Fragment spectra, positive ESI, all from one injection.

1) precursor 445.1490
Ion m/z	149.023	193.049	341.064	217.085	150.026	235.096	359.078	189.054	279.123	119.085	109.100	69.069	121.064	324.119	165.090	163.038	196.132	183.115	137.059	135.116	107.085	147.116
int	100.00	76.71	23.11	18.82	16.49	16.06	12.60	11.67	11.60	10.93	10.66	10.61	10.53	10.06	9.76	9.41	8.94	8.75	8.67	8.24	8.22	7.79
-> Likely formula C23H24O9 ([M+H]+, ion C23H25O9+). Confidence 0.94. Elutes at 891 s.
Annotated peaks: 69.069 = C5H9+; 107.085 = C8H11+; 109.100 = C8H13+; 119.085 = C9H11+; 121.064 = C8H9O+; 135.116 = C10H15+; 137.059 = C8H9O2+; 147.116 = C11H15+; 149.023 = C8H5O3+; 189.054 = C11H9O3+; 193.049 = C10H9O4+; 217.085 = C13H13O3+; 235.096 = C13H15O4+; 279.123 = C15H19O5+ (C8H6O4 lost)

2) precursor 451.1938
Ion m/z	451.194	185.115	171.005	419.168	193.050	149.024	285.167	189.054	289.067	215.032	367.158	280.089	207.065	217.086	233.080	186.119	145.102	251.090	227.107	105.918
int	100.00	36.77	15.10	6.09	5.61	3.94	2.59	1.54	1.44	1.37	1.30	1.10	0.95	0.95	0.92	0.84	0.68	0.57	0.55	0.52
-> Likely formula C21H32O9 ([M+Na]+, ion C21H32NaO9+). Class: Benzene and substituted derivatives. Confidence 0.90. Elutes at 882 s.
Annotated peaks: 149.024 = C8H5O3+; 185.115 = C8H18NaO3+; 189.054 = C11H9O3+; 193.050 = C10H9O4+; 285.167 = C13H26NaO5+ (C8H6O4 lost); 419.168 = C20H28NaO8+ (CH4O lost); 451.194 = C21H32NaO9+ precursor

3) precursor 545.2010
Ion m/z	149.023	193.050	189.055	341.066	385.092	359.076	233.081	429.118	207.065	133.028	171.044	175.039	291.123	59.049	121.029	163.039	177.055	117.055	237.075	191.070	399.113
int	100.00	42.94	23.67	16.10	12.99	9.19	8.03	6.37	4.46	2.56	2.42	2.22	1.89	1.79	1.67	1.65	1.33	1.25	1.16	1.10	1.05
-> The ion is C28H33O11+. Confidence 0.97. Elutes at 842 s.
Annotated peaks: 149.023 = C8H5O3+; 189.055 = C11H9O3+; 193.050 = C10H9O4+; 207.065 = C11H11O4+; 233.081 = C13H13O4+; 341.066 = C18H13O7+; 359.076 = C18H15O8+ (C10H18O3 lost); 385.092 = C20H17O8+ (C8H16O3 lost); 429.118 = C22H21O9+ (C6H12O2 lost)

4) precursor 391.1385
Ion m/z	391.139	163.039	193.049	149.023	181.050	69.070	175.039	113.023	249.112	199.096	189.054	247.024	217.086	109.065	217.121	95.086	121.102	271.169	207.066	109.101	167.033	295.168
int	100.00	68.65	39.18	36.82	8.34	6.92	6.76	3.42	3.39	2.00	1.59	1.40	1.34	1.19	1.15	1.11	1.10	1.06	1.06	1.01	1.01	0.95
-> The ion is C20H23O8+. Confidence 0.98. Elutes at 928 s.
Annotated peaks: 69.070 = C5H9+; 113.023 = C5H5O3+; 149.023 = C8H5O3+; 163.039 = C9H7O3+; 175.039 = C10H7O3+; 181.050 = C9H9O4+; 193.049 = C10H9O4+ (C10H14O4 lost); 249.112 = C14H17O4+ (C6H6O4 lost); 391.139 = C20H23O8+ precursor

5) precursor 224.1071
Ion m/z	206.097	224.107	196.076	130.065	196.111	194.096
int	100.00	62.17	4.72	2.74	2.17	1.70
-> The ion is C15H14NO+. Confidence 1.00. Elutes at 834 s.
Annotated peaks: 196.076 = C13H10NO+ (C2H4 lost); 206.097 = C15H12N+ (H2O lost); 224.107 = C15H14NO+ precursor

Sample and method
Source given for the study: environmental samples
MS platform: Q Exactive
Preparation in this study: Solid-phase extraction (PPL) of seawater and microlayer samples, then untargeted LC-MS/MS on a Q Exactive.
Extract: solid-phase extraction (PPL)
Setting: seaspray mesocosm
Material: total organic matter
Title: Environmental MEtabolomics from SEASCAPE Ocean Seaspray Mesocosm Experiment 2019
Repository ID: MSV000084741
